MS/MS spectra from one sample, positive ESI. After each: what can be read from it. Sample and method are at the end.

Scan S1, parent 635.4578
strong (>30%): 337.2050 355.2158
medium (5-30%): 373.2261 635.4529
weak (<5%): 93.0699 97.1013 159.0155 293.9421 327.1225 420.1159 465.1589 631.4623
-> Unassigned. RT = 431 s

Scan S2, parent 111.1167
strong (>30%): 55.0547 [C4H7+ loss of C4H8] 69.0702 [C5H9+ loss of C3H6]
medium (5-30%): 67.0546 [C5H7+ loss of C3H8] 70.9421 87.0043 88.0043 88.9524 89.0019 93.0701 97.0096
weak (<5%): 55.0184 70.0654 83.0494 91.0542 98.0074
-> The ion is C8H15+. RT = 431 s

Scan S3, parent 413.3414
strong (>30%): 151.0754 [C9H11O2+] 177.0909 [C11H13O2+] 191.1064 [C12H15O2+] 205.1223 [C13H17O2+]
medium (5-30%): 57.0704 [C4H9+] 69.0702 [C5H9+] 71.0859 [C5H11+] 81.0702 [C6H9+] 83.0855 [C6H11+] 95.0858 [C7H11+] 97.1012 [C7H13+] 109.1010 [C8H13+] 123.1174 [C9H15+] 135.0807 [C9H11O+] 145.1013 [C11H13+] 159.1171 [C12H15+] 165.0906 [C10H13O2+] 189.0909 [C12H13O2+] 203.1067 [C13H15O2+] 217.1231 [C14H17O2+] 395.3664 413.3382 [C28H45O2+ (precursor)]
weak (<5%): 55.0547 [C4H7+] 67.0546 [C5H7+] 93.0699 105.0697 107.0855 149.1322
-> The ion is C28H45O2+. Likely class: Prenol lipids. RT = 437 s

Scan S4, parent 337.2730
strong (>30%): 57.0341 [C3H5O+] 67.0546 [C5H7+] 69.0702 [C5H9+] 81.0700 [C6H9+] 83.0857 [C6H11+] 95.0855 [C7H11+] 97.1011 [C7H13+] 109.1012 [C8H13+] 337.2731 [C21H37O3+ (precursor)]
medium (5-30%): 55.0547 [C4H7+] 57.0704 [C4H9+] 79.0544 [C6H7+] 91.0543 [C7H7+] 93.0700 [C7H9+] 105.0700 [C8H9+] 107.0856 [C8H11+] 119.0856 [C9H11+] 121.1011 [C9H13+] 123.1167 [C9H15+] 133.1011 [C10H13+] 135.1169 [C10H15+] 137.1323 [C10H17+] 147.1170 [C11H15+] 149.1329 [C11H17+] 163.1485 [C12H19+] 175.1476 [C13H19+] 245.2267 [C18H29+ loss of C3H8O3] 263.2376 [C18H31O+ loss of C3H6O2]
-> The ion is C21H37O3+. RT = 438 s

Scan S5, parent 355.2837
strong (>30%): 67.0546 [C5H7+] 69.0702 [C5H9+] 81.0700 [C6H9+] 83.0856 [C6H11+] 93.0699 [C7H9+] 95.0855 [C7H11+] 97.1012 [C7H13+] 107.0855 [C8H11+] 109.1013 [C8H13+] 121.1012 [C9H13+] 123.1166 [C9H15+] 245.2263 [C18H29+] 263.2363 [C18H31O+ loss of C3H8O3]
medium (5-30%): 55.0547 [C4H7+] 57.0704 [C4H9+] 79.0546 [C6H7+] 119.0854 [C9H11+] 133.1010 [C10H13+] 135.1165 [C10H15+] 137.1327 [C10H17+] 147.1169 [C11H15+] 149.1322 [C11H17+] 161.1327 [C12H17+] 163.1481 [C12H19+] 175.1479 [C13H19+] 189.1637 [C14H21+] 337.2732 [C21H37O3+ loss of H2O] 355.2883 [C21H39O4+ (precursor)]
-> C21H39O4+; most likely C21H38O4 as [M+H]+. No structure assigned. Likely class: Fatty Acyls. RT = 439 s

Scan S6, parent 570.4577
strong (>30%): 89.0597 [C4H9O2+] 133.0859 [C6H13O3+]
medium (5-30%): 177.1126 [C8H17O4+] 200.1646 [C11H22NO2+]
weak (<5%): 57.0704 [C4H9+] 68.0790 71.0856 [C5H11+] 87.0445 96.9810 97.1013 100.1084 132.1369 135.1169 183.1761 268.1725 283.1742 371.2298
-> C29H64NO9+; most likely C29H60O9 as [M+NH4]+. No structure assigned. Likely class: Organooxygen compounds. RT = 439 s.
Candidates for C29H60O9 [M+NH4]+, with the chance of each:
0.26 CCCCCCCCCCCC(C)OCCOCCOCCOCCOCCOCCOCCOCCO
0.14 CCCCCCCCCCCCCOCCOCCOCCOCCOCCOCCOCCOCCO
0.04 CCCCCCCCCCC(CC)OCCOCCOCCOCCOCCOCCOCCOCCO (in silico)
0.03 CCCCCCC(CCCCCC)OCCOCCOCCOCCOCCOCCOCCOCCO (in silico)
0.53 something else

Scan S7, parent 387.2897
strong (>30%): 151.0754 [C9H11O2+] 175.1118 [C12H15O+] 177.0909 [C11H13O2+] 189.1271 [C13H17O+] 191.1066 [C12H15O2+] 205.1223 [C13H17O2+]
medium (5-30%): 55.0547 [C4H7+] 69.0701 [C5H9+] 81.0701 [C6H9+] 95.0859 [C7H11+] 97.1012 [C7H13+] 125.0961 [C8H13O+] 135.0803 [C9H11O+] 161.0957 [C11H13O+] 176.1150 219.1384 [C14H19O2+] 369.2795 [C25H37O2+ loss of H2O] 387.2880 [C25H39O3+ (precursor)]
weak (<5%): 83.0855 109.1014 139.0754 147.1165 149.0962 187.1122 189.1119 192.1096 203.1434 206.1256
-> Tentative composition C25H39O3+. RT = 442 s

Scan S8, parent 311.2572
strong (>30%): 67.0546 [C5H7+] 69.0702 [C5H9+] 71.0859 [C5H11+] 81.0701 [C6H9+] 95.0855 [C7H11+] 109.1012 [C8H13+] 279.2316 [C18H31O2+ loss of CH4O]
medium (5-30%): 57.0703 [C4H9+] 83.0858 [C6H11+] 85.1013 [C6H13+] 93.0698 [C7H9+] 97.0649 [C6H9O+] 97.1013 [C7H13+] 99.0801 [C6H11O+] 107.0853 [C8H11+] 111.0807 [C7H11O+] 113.0957 [C7H13O+] 119.0855 [C9H11+] 121.1012 [C9H13+] 123.1166 [C9H15+] 133.1018 [C10H13+] 135.1170 [C10H15+] 137.1320 [C10H17+] 147.1171 [C11H15+] 159.1166 [C12H15+] 159.8295 173.9873 293.2095
-> The ion is C19H35O3+. RT = 467 s

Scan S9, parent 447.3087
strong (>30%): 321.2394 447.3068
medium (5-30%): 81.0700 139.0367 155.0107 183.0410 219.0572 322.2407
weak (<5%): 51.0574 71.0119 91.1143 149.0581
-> Not annotated. RT = 472 s

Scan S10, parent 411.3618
strong (>30%): 81.0700 [C6H9+] 95.0854 [C7H11+] 107.0854 [C8H11+] 109.1012 [C8H13+] 119.0856 [C9H11+] 121.1010 [C9H13+] 123.1167 [C9H15+] 133.1012 [C10H13+] 135.1166 [C10H15+] 147.1166 [C11H15+] 149.1325 [C11H17+] 161.1324 [C12H17+] 163.1479 [C12H19+] 175.1478 [C13H19+] 177.1638 [C13H21+] 203.1794 [C15H23+] 393.3526 [C29H45+ loss of H2O] 411.3627 [C29H47O+ (precursor)]
medium (5-30%): 93.0699 [C7H9+] 105.0697 [C8H9+] 187.1480 [C14H19+] 189.1636 [C14H21+] 191.1789 [C14H23+] 201.1636 [C15H21+] 217.1951 [C16H25+] 229.1949 [C17H25+] 337.1819 355.1936
-> The ion is C29H47O+. Likely class: Prenol lipids. RT = 474 s

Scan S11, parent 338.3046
strong (>30%): 338.3050 [C21H40NO2+ (precursor)]
medium (5-30%): 55.0545 [C4H7+] 60.0815 [C3H10N+] 67.0546 [C5H7+] 69.0703 [C5H9+] 69.0906 81.0700 [C6H9+] 83.0857 [C6H11+] 90.8881 91.9152 95.0858 [C7H11+] 100.0756 [C5H10NO+] 107.0853 [C8H11+] 175.9183 312.0789
-> The ion is C21H40NO2+. RT = 486 s

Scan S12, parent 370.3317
strong (>30%): 86.0965 [C5H12N+] 132.1016 [C6H14NO2+]
medium (5-30%): 57.0703 [C4H9+] 58.0352 69.0704 [C5H9+] 95.0492 [C6H7O+] 109.1010 [C8H13+] 170.1052 202.0369 277.2866 281.0236 311.2934 [C20H39O2+ loss of C2H5NO] 327.1767
-> C22H44NO3+; most likely C22H43NO3 as [M+H]+. No structure assigned. Likely class: Carboxylic acids and derivatives. RT = 491 s.
Candidates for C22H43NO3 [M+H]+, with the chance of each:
0.30 Leu-C16:0, CCCCCCCCCCCCCCCC(=O)NC(CC(C)C)C(=O)O
0.09 N-Palmitoyl isoleucine, CCCCCCCCCCCCCCCC(=O)NC(C(=O)O)C(C)CC
0.61 something else

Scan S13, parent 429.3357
strong (>30%): 69.0702 [C5H9+] 167.0702 [C9H11O3+]
medium (5-30%): 55.0547 [C4H7+] 57.0703 [C4H9+] 71.0858 [C5H11+] 81.0699 [C6H9+] 83.0856 [C6H11+] 95.0854 [C7H11+] 97.1012 [C7H13+] 107.0852 [C8H11+] 109.1013 [C8H13+] 111.1168 [C8H15+] 123.1169 [C9H15+] 151.0752 [C9H11O2+] 165.0546 [C9H9O3+] 165.0911 [C10H13O2+] 175.1124 [C12H15O+] 177.0906 [C11H13O2+] 189.0914 [C12H13O2+] 193.0856 [C11H13O3+] 207.1017 [C12H15O3+]
weak (<5%): 67.0546 [C5H7+] 119.0857 [C9H11+] 133.1009 [C10H13+] 137.1320 [C10H17+] 145.1014 149.1324 [C11H17+] 191.1062 [C12H15O2+]
-> The ion is C28H45O3+. RT = 492 s

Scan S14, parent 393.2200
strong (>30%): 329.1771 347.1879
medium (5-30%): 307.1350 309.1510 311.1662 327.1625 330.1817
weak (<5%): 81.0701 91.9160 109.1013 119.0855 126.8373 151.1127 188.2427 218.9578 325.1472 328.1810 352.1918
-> Not annotated. RT = 494 s

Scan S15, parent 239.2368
strong (>30%): 57.0703 [C4H9+] 67.0546 [C5H7+] 71.0859 [C5H11+] 81.0700 [C6H9+] 83.0856 [C6H11+] 95.0855 [C7H11+] 109.1011 [C8H13+]
medium (5-30%): 55.0547 [C4H7+] 69.0701 [C5H9+] 85.1012 [C6H13+] 97.1011 [C7H13+]
weak (<5%): 53.9330 183.8103
-> The ion is C16H31O+. Likely class: Fatty Acyls. RT = 494 s

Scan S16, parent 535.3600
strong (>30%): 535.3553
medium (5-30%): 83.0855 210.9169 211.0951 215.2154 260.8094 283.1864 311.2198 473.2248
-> No confident match or formula. RT = 501 s

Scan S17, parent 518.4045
strong (>30%): 97.1009 [C7H13+] 125.0961 [C8H13O+] 189.1125 [C9H17O4+] 227.1279 [C12H19O4+] 245.1385 [C12H21O5+] 313.2727 [C19H37O3+] 483.3668 [C28H51O6+ loss of H2O + NH3]
medium (5-30%): 55.0184 [C3H3O+] 57.0704 [C4H9+] 71.0859 [C5H11+] 81.0699 [C6H9+] 81.8824 83.0856 [C6H11+] 85.1010 [C6H13+] 95.0857 [C7H11+] 109.1014 [C8H13+] 123.1168 [C9H15+] 135.0808 [C9H11O+]
-> The ion is C28H56NO7+. Likely class: Glycerolipids. RT = 505 s

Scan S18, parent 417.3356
strong (>30%): 255.2110 [C19H27+] 273.2211 [C19H29O+]
medium (5-30%): 69.0702 [C5H9+] 147.1173 [C11H15+] 161.1328 [C12H17+] 417.3371 [C27H45O3+ (precursor)]
weak (<5%): 56.9048 57.9836 78.9982 95.0856 [C7H11+] 115.0756 [C6H11O2+] 159.1174 [C12H15+] 270.7081 273.2506 320.3774
-> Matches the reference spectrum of Tigogenin. Formula C27H44O3, ion [M+H]+, structure CC1CCC2(OC1)OC1CC3C4CCC5CC(O)CCC5(C)C4CCC3(C)C1C2C. Belongs to Lipids and lipid-like molecules > Prenol lipids. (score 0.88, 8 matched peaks). RT = 509 s

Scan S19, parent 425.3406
strong (>30%): 81.0701 [C6H9+] 95.0856 [C7H11+] 425.3396 [C29H45O2+ (precursor)]
medium (5-30%): 57.0704 [C4H9+] 67.0546 [C5H7+] 69.0702 [C5H9+] 71.0856 [C5H11+] 83.0858 [C6H11+] 85.1012 [C6H13+] 93.0699 [C7H9+] 97.1013 [C7H13+] 105.0697 [C8H9+] 107.0857 [C8H11+] 109.1011 [C8H13+] 119.0854 [C9H11+] 121.1014 [C9H13+] 123.1169 [C9H15+] 133.1015 [C10H13+] 135.1165 [C10H15+] 143.0853 [C11H11+] 145.1008 [C11H13+] 149.1330 [C11H17+] 155.0856 [C12H11+] 159.1165 [C12H15+] 183.1170 [C14H15+] 197.1326 [C15H17+] 199.1487 [C15H19+] 239.1780
-> The ion is C29H45O2+. Likely class: Steroids and steroid derivatives. RT = 512 s

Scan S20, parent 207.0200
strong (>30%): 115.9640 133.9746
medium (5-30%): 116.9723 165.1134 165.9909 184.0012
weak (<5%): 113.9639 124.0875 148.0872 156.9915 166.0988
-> No confident match or formula. RT = 514 s

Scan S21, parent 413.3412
strong (>30%): 71.0858 [C5H11+] 81.0700 [C6H9+] 95.0855 [C7H11+] 109.1010 [C8H13+] 121.1014 [C9H13+] 135.1168 [C10H15+] 149.1321 [C11H17+] 163.1479 [C12H19+] 275.2726 [C20H35+]
medium (5-30%): 57.0703 [C4H9+] 67.0546 [C5H7+] 69.0702 [C5H9+] 83.0856 [C6H11+] 85.1012 [C6H13+] 93.0699 [C7H9+] 97.1011 [C7H13+] 107.0857 [C8H11+] 119.0852 [C9H11+] 133.1007 [C10H13+] 137.1326 [C10H17+] 159.1168 [C12H15+] 177.1634 [C13H21+] 413.3380 [C28H45O2+ (precursor)]
weak (<5%): 74.9430 79.0547 [C6H7+] 111.1167 [C8H15+] 145.1024 161.1327 [C12H17+]
-> The ion is C28H45O2+. RT = 517 s

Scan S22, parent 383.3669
strong (>30%): 81.0701 [C6H9+] 95.0855 [C7H11+] 109.1013 [C8H13+] 135.1168 [C10H15+] 147.1167 [C11H15+] 161.1321 [C12H17+] 383.3685 [C28H47+ (precursor)]
medium (5-30%): 57.0702 [C4H9+] 69.0703 [C5H9+] 71.0860 [C5H11+] 79.0543 [C6H7+] 83.0856 [C6H11+] 97.1009 [C7H13+] 105.0698 [C8H9+] 107.0854 [C8H11+] 119.0854 [C9H11+] 123.1168 [C9H15+] 133.1012 [C10H13+] 149.1321 [C11H17+] 163.1477 [C12H19+] 175.1478 [C13H19+] 301.7566
-> The ion is C28H47+. Likely class: Steroids and steroid derivatives. RT = 518 s

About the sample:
Organism or sample type: Homo sapiens
MS platform: Q Exactive
Preparation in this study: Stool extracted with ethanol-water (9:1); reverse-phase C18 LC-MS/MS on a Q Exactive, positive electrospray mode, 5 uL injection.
Extract: ethanol-water (9:1)
Treatment: sleep restriction/sleep loss
Method: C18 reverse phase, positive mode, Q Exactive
Time: visit 1
Material: stool
Data set: ONR Primary - Stool
